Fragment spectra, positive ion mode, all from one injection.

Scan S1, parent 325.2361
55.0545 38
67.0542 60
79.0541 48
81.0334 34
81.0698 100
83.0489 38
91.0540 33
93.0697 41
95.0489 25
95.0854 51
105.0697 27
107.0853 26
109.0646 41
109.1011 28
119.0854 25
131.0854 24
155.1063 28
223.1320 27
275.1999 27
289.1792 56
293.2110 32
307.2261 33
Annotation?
Composition C19H33O4+; not identified further. tR 2.7 min.
Peak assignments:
  m/z 55.0545 C4H7+
  m/z 67.0542 C5H7+
  m/z 79.0541 C6H7+
  m/z 81.0334 C5H5O+
  m/z 81.0698 C6H9+
  m/z 83.0489 C5H7O+
  m/z 91.0540 C7H7+
  m/z 93.0697 C7H9+
  m/z 95.0489 C6H7O+
  m/z 95.0854 C7H11+
  m/z 105.0697 C8H9+
  m/z 107.0853 C8H11+
  m/z 109.0646 C7H9O+
  m/z 109.1011 C8H13+
  m/z 119.0854 C9H11+
  m/z 131.0854 C10H11+
  m/z 155.1063 C9H15O2+
  m/z 223.1320 C13H19O3+
  m/z 275.1999 C18H27O2+ (loss of CH6O2)
  m/z 293.2110 C18H29O3+ (loss of CH4O)
  m/z 307.2261 C19H31O3+ (loss of H2O)

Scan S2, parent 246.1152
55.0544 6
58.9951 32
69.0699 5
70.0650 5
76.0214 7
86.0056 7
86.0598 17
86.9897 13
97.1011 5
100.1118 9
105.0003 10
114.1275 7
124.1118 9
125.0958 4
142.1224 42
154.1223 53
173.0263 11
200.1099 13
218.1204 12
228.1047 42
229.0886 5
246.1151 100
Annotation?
Composition C11H20NO3S+; not identified further. Likely class: Carboxylic acids and derivatives. tR 2.6 min.
Peak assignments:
  m/z 55.0544 C4H7+
  m/z 58.9951 C2H3S+
  m/z 69.0699 C5H9+
  m/z 70.0650 C4H8N+
  m/z 76.0214 C2H6NS+
  m/z 86.0056 C3H4NS+
  m/z 86.0598 C4H8NO+
  m/z 86.9897 C3H3OS+
  m/z 97.1011 C7H13+
  m/z 100.1118 C6H14N+
  m/z 105.0003 C3H5O2S+
  m/z 114.1275 C7H16N+
  m/z 124.1118 C8H14N+
  m/z 125.0958 C8H13O+
  m/z 142.1224 C8H16NO+
  m/z 154.1223 C9H16NO+ (loss of C2H4O2S)
  m/z 173.0263 C7H9O3S+ (loss of C4H11N)
  m/z 200.1099 C10H18NOS+ (loss of CH2O2)
  m/z 218.1204 C10H20NO2S+ (loss of CO)
  m/z 228.1047 C11H18NO2S+ (loss of H2O)
  m/z 229.0886 C11H17O3S+ (loss of NH3)
  m/z 246.1151 C11H20NO3S+ precursor

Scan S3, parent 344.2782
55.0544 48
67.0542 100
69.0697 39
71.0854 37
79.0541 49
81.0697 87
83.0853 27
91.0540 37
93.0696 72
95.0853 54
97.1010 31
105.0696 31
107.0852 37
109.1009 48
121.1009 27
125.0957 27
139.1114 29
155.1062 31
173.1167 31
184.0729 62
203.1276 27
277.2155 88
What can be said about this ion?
Precursor ion composition C19H38NO4+; no structure assigned. tR 3.0 min.
Peak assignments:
  m/z 55.0544 C4H7+
  m/z 67.0542 C5H7+
  m/z 69.0697 C5H9+
  m/z 71.0854 C5H11+
  m/z 79.0541 C6H7+
  m/z 81.0697 C6H9+
  m/z 83.0853 C6H11+
  m/z 91.0540 C7H7+
  m/z 93.0696 C7H9+
  m/z 95.0853 C7H11+
  m/z 97.1010 C7H13+
  m/z 105.0696 C8H9+
  m/z 107.0852 C8H11+
  m/z 109.1009 C8H13+
  m/z 121.1009 C9H13+
  m/z 125.0957 C8H13O+
  m/z 139.1114 C9H15O+
  m/z 155.1062 C9H15O2+
  m/z 173.1167 C9H17O3+
  m/z 203.1276 C10H19O4+
  m/z 277.2155 C18H29O2+ (loss of CH9NO2)

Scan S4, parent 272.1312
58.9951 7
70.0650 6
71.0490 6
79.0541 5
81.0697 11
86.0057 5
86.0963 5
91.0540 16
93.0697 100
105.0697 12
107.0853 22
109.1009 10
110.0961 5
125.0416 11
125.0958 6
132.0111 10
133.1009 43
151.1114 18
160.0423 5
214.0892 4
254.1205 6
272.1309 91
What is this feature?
Formula only (level 4): ion C13H22NO3S+; adduct uncertain. tR 2.3 min.
Peak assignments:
  m/z 58.9951 C2H3S+
  m/z 70.0650 C4H8N+
  m/z 71.0490 C4H7O+
  m/z 79.0541 C6H7+
  m/z 81.0697 C6H9+
  m/z 86.0057 C3H4NS+
  m/z 86.0963 C5H12N+
  m/z 91.0540 C7H7+
  m/z 93.0697 C7H9+
  m/z 105.0697 C8H9+
  m/z 107.0853 C8H11+
  m/z 109.1009 C8H13+
  m/z 110.0961 C7H12N+
  m/z 125.0416 C7H9S+
  m/z 125.0958 C8H13O+
  m/z 132.0111 C4H6NO2S+
  m/z 133.1009 C10H13+
  m/z 151.1114 C10H15O+
  m/z 160.0423 C6H10NO2S+
  m/z 214.0892 C10H16NO2S+ (loss of C3H6O)
  m/z 254.1205 C13H20NO2S+ (loss of H2O)
  m/z 272.1309 C13H22NO3S+ precursor

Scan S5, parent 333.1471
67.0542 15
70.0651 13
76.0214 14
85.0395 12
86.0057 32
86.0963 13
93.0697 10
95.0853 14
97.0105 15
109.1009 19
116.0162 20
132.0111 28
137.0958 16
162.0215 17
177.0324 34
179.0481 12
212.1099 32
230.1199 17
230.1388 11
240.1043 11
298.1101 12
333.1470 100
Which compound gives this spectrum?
Ion formula probably C14H25N2O5S+. tR 2.4 min.
Peak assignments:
  m/z 67.0542 C5H7+
  m/z 70.0651 C4H8N+
  m/z 76.0214 C2H6NS+
  m/z 85.0395 C3H5N2O+
  m/z 86.0057 C3H4NS+
  m/z 86.0963 C5H12N+
  m/z 93.0697 C7H9+
  m/z 95.0853 C7H11+
  m/z 97.0105 C5H5S+
  m/z 109.1009 C8H13+
  m/z 116.0162 C4H6NOS+
  m/z 132.0111 C4H6NO2S+
  m/z 137.0958 C9H13O+
  m/z 162.0215 C5H8NO3S+
  m/z 212.1099 C11H18NOS+
  m/z 230.1199 C11H20NO2S+
  m/z 230.1388 C11H20NO4+
  m/z 240.1043 C12H18NO2S+ (loss of C2H7NO3)
  m/z 298.1101 C14H20NO4S+ (loss of H2O + NH3)
  m/z 333.1470 C14H25N2O5S+ precursor

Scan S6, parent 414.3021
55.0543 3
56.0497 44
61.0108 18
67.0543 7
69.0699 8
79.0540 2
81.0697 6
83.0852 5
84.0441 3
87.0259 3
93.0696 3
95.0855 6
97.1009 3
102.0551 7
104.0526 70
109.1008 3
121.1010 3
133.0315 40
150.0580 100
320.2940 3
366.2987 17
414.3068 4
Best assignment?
Ion C23H44NO3S+, likely [M+H]+ of C23H43NO3S; structure open. Likely class: Carboxylic acids and derivatives. tR 3.3 min.
Peak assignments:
  m/z 56.0497 C3H6N+
  m/z 61.0108 C2H5S+
  m/z 67.0543 C5H7+
  m/z 69.0699 C5H9+
  m/z 81.0697 C6H9+
  m/z 83.0852 C6H11+
  m/z 95.0855 C7H11+
  m/z 102.0551 C4H8NO2+
  m/z 104.0526 C4H10NS+
  m/z 133.0315 C5H9O2S+
  m/z 150.0580 C5H12NO2S+
  m/z 366.2987 C22H40NO3+ (loss of CH4S)
  m/z 414.3068 C23H44NO3S+ precursor

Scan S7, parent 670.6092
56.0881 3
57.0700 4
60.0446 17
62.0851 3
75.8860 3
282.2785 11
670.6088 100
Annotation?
[M+Na]+ of Cer 42:2;O2, C42H81NO3. Another ion of the same compound would help confirm this. tR 5.3 min.
Peak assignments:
  m/z 57.0700 C4H9+
  m/z 60.0446 C2H6NO+
  m/z 282.2785 C18H36NO+
  m/z 670.6088 C42H81NNaO3+ precursor

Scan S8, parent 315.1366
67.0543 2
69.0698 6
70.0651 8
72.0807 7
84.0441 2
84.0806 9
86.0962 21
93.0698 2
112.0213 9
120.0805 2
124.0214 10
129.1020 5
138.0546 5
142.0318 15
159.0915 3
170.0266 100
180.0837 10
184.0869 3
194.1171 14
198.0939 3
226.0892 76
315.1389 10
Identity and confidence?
Ion formula probably C14H23N2O4S+. Another ion of the same compound would help confirm this. tR 2.4 min.
Peak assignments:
  m/z 69.0698 C5H9+
  m/z 70.0651 C4H8N+
  m/z 72.0807 C4H10N+
  m/z 84.0806 C5H10N+
  m/z 86.0962 C5H12N+
  m/z 112.0213 C5H6NS+
  m/z 124.0214 C6H6NS+
  m/z 129.1020 C6H13N2O+
  m/z 138.0546 C7H8NO2+
  m/z 142.0318 C6H8NOS+
  m/z 170.0266 C7H8NO2S+
  m/z 180.0837 C10H14NS+
  m/z 194.1171 C11H16NO2+
  m/z 226.0892 C11H16NO2S+ (loss of C3H7NO2)
  m/z 315.1389 C14H23N2O4S+ precursor

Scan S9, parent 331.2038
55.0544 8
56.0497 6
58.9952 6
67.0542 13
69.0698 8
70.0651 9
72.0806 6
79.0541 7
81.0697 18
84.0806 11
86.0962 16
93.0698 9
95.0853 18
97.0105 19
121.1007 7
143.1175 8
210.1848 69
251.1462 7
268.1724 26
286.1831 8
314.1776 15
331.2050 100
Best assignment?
Ion C16H31N2O3S+, likely [M+H]+ of C16H30N2O3S; structure open. tR 2.5 min.
Peak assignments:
  m/z 55.0544 C4H7+
  m/z 56.0497 C3H6N+
  m/z 58.9952 C2H3S+
  m/z 67.0542 C5H7+
  m/z 69.0698 C5H9+
  m/z 70.0651 C4H8N+
  m/z 72.0806 C4H10N+
  m/z 79.0541 C6H7+
  m/z 81.0697 C6H9+
  m/z 84.0806 C5H10N+
  m/z 86.0962 C5H12N+
  m/z 93.0698 C7H9+
  m/z 95.0853 C7H11+
  m/z 97.0105 C5H5S+
  m/z 121.1007 C9H13+
  m/z 143.1175 C7H15N2O+
  m/z 210.1848 C13H24NO+
  m/z 251.1462 C15H23OS+ (loss of CH8N2O2)
  m/z 268.1724 C15H26NOS+ (loss of CH5NO2)
  m/z 286.1831 C15H28NO2S+ (loss of CH3NO)
  m/z 314.1776 C16H28NO3S+ (loss of NH3)
  m/z 331.2050 C16H31N2O3S+ precursor

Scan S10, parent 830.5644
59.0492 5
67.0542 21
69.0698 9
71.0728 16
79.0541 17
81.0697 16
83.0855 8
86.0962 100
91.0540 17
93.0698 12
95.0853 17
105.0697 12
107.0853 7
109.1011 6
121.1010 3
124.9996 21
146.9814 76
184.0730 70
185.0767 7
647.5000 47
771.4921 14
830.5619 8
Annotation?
Ion C46H82NNaO8P+, likely [M+Na]+ of C46H82NO8P; structure open. Likely class: Glycerophospholipids. tR 4.7 min.
Peak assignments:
  m/z 59.0492 C3H7O+
  m/z 67.0542 C5H7+
  m/z 69.0698 C5H9+
  m/z 79.0541 C6H7+
  m/z 81.0697 C6H9+
  m/z 83.0855 C6H11+
  m/z 86.0962 C5H12N+
  m/z 91.0540 C7H7+
  m/z 93.0698 C7H9+
  m/z 95.0853 C7H11+
  m/z 105.0697 C8H9+
  m/z 107.0853 C8H11+
  m/z 109.1011 C8H13+
  m/z 146.9814 C2H5NaO4P+
  m/z 771.4921 C43H73NaO8P+ (loss of C3H9N)
  m/z 830.5619 C46H82NNaO8P+ precursor

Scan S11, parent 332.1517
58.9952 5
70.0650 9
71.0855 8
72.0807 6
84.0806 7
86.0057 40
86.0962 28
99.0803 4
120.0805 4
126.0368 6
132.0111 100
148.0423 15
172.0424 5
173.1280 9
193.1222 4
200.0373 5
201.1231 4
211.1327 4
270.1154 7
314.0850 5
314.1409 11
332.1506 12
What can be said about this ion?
Ion C15H26NO5S+, likely [M+H]+ of C15H25NO5S; structure open. Likely class: Carboxylic acids and derivatives. tR 2.4 min.
Peak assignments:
  m/z 58.9952 C2H3S+
  m/z 70.0650 C4H8N+
  m/z 71.0855 C5H11+
  m/z 72.0807 C4H10N+
  m/z 84.0806 C5H10N+
  m/z 86.0057 C3H4NS+
  m/z 86.0962 C5H12N+
  m/z 120.0805 C8H10N+
  m/z 126.0368 C6H8NS+
  m/z 132.0111 C4H6NO2S+
  m/z 148.0423 C5H10NO2S+
  m/z 172.0424 C7H10NO2S+
  m/z 193.1222 C12H17O2+
  m/z 200.0373 C8H10NO3S+
  m/z 270.1154 C13H20NO3S+ (loss of C2H6O2)
  m/z 314.1409 C15H24NO4S+ (loss of H2O)
  m/z 332.1506 C15H26NO5S+ precursor

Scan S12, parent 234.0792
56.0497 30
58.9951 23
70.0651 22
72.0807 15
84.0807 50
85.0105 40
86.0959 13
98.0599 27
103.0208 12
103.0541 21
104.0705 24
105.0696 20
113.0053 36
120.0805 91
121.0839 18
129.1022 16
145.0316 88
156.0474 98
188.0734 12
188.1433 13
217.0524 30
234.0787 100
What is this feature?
Composition C9H16NO4S+; not identified further. Likely class: Carboxylic acids and derivatives. tR 2.0 min.
Peak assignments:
  m/z 56.0497 C3H6N+
  m/z 58.9951 C2H3S+
  m/z 70.0651 C4H8N+
  m/z 72.0807 C4H10N+
  m/z 84.0807 C5H10N+
  m/z 85.0105 C4H5S+
  m/z 86.0959 C5H12N+
  m/z 98.0599 C5H8NO+
  m/z 103.0208 C4H7OS+
  m/z 103.0541 C8H7+
  m/z 104.0705 C4H10NO2+
  m/z 105.0696 C8H9+
  m/z 113.0053 C5H5OS+
  m/z 120.0805 C8H10N+
  m/z 145.0316 C6H9O2S+ (loss of C3H7NO2)
  m/z 156.0474 C7H10NOS+ (loss of C2H6O3)
  m/z 188.0734 C8H14NO2S+ (loss of CH2O2)
  m/z 217.0524 C9H13O4S+ (loss of NH3)
  m/z 234.0787 C9H16NO4S+ precursor

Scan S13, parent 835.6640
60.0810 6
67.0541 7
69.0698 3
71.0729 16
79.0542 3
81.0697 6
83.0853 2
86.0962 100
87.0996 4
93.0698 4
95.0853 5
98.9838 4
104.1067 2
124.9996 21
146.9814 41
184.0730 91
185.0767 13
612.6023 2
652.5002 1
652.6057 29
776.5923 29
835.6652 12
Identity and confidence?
Composition C47H93N2NaO6P+; not identified further. Likely class: Sphingolipids. tR 5.6 min.
Peak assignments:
  m/z 60.0810 C3H10N+
  m/z 67.0541 C5H7+
  m/z 81.0697 C6H9+
  m/z 86.0962 C5H12N+
  m/z 95.0853 C7H11+
  m/z 146.9814 C2H5NaO4P+
  m/z 776.5923 C44H84NNaO6P+ (loss of C3H9N)
  m/z 835.6652 C47H93N2NaO6P+ precursor

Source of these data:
Organism or sample type: Mus musculus
MS platform: Q Exactive
Method: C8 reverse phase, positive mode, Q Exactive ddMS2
Treatment: uninfected control
Time: 89 days post infection
Material: small intestine tissue
Distance from anus: 10 cm
Setting: ileum
Health: healthy
Project: Mice GIMap Small-Intestine Positive
Repository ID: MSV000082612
